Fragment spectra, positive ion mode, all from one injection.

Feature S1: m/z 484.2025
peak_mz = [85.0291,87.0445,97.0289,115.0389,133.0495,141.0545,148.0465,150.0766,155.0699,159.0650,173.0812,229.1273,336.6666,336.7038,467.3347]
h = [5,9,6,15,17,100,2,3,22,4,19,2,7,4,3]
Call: Likely formula C19H30O13 ([M+NH4]+, ion C19H34NO13+). Estimated probability 0.96. Retention 251 s.
Assigned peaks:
173.0812: C8H13O4+
155.0699: C8H11O3+
141.0545: C7H9O3+
133.0495: C5H9O4+
115.0389: C5H7O3+
97.0289: C5H5O2+
87.0445: C4H7O2+
85.0291: C4H5O2+

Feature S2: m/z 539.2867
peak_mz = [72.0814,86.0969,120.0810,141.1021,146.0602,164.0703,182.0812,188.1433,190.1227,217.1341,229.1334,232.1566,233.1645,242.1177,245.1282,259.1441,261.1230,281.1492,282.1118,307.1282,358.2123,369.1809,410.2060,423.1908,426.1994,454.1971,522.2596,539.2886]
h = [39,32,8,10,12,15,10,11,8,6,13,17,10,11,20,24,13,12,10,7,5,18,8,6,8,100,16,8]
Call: Likely formula C29H38N4O6 ([M+H]+, ion C29H39N4O6+). Estimated probability 0.93. Retention 269 s.
Assigned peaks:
539.2886: precursor
522.2596: C29H36N3O6+ (NH3 lost)
454.1971: C24H28N3O6+ (C5H11N lost)
423.1908: C24H27N2O5+
369.1809: C21H25N2O4+
358.2123: C20H28N3O3+
307.1282: C15H19N2O5+
282.1118: C17H16NO3+
281.1492: C14H21N2O4+
261.1230: C14H17N2O3+
259.1441: C15H19N2O2+
245.1282: C14H17N2O2+
242.1177: C15H16NO2+
233.1645: C14H21N2O+
232.1566: C14H20N2O+•
229.1334: C14H17N2O+
217.1341: C13H17N2O+
190.1227: C12H16NO+
188.1433: C13H18N+
182.0812: C9H12NO3+
164.0703: C9H10NO2+
146.0602: C9H8NO+
141.1021: C7H13N2O+
120.0810: C8H10N+
86.0969: C5H12N+
72.0814: C4H10N+

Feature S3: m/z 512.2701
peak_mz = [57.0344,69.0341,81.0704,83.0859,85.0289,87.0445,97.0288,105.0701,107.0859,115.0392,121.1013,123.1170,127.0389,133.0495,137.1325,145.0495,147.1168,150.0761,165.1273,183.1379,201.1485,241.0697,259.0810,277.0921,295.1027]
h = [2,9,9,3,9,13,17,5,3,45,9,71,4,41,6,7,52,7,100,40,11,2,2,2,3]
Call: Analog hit: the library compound | CC(C=CC1(O)C(C)CC(=O)CC1(C)C)OC1OC(COC2OCC(O)C(O)C2O)C(O)C(O)C1O | [M+NH4]+ | delta -26.0157 | -C2H2. 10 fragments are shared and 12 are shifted. So [M+NH4]+ of C22H38O12. The scaffold is a hypothesis. Retention 277 s.
Assigned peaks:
295.1027: C11H19O9+
259.0810: C11H15O7+
183.1379: C11H19O2+
165.1273: C11H17O+
147.1168: C11H15+
137.1325: C10H17+
133.0495: C5H9O4+
123.1170: C9H15+
121.1013: C9H13+
115.0392: C5H7O3+
107.0859: C8H11+
97.0288: C5H5O2+
87.0445: C4H7O2+
85.0289: C4H5O2+
83.0859: C6H11+
81.0704: C6H9+
69.0341: C4H5O+
57.0344: C3H5O+

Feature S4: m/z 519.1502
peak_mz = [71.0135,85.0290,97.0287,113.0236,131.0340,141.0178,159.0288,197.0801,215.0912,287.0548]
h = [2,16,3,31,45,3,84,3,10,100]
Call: Composition C25H27O12+; not identified further. Likely class: Flavonoids. Estimated probability 1.00. Retention 364 s.
Assigned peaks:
287.0548: C15H11O6+
215.0912: C10H15O5+
159.0288: C6H7O5+
131.0340: C5H7O4+
113.0236: C5H5O3+
85.0290: C4H5O2+

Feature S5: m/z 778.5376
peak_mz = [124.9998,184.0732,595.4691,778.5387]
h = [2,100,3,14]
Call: [M+H]+ of PC 36:6, C44H76NO8P (rule-based lipid annotation). Sum composition; the individual chains are not resolved. Retention 452 s.
Assigned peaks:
778.5387: precursor
184.0732: C5H15NO4P+

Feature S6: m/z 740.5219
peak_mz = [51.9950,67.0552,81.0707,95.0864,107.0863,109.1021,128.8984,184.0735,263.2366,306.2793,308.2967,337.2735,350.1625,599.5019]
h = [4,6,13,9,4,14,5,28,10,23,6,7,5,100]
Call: Composition C41H75NO8P+; not identified further. Likely class: Glycerophospholipids. Estimated probability 1.00. Retention 509 s.
Assigned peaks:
599.5019: C39H67O4+
337.2735: C21H37O3+
306.2793: C20H36NO+
263.2366: C18H31O+
184.0735: C5H15NO4P+
109.1021: C8H13+
107.0863: C8H11+
95.0864: C7H11+
81.0707: C6H9+
67.0552: C5H7+

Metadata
Sample origin: Euphorbia milii var. splendens
Mass spectrometer: Orbitrap Fusion
Setting: botanical garden, adult live plants
Material: leaf
Project: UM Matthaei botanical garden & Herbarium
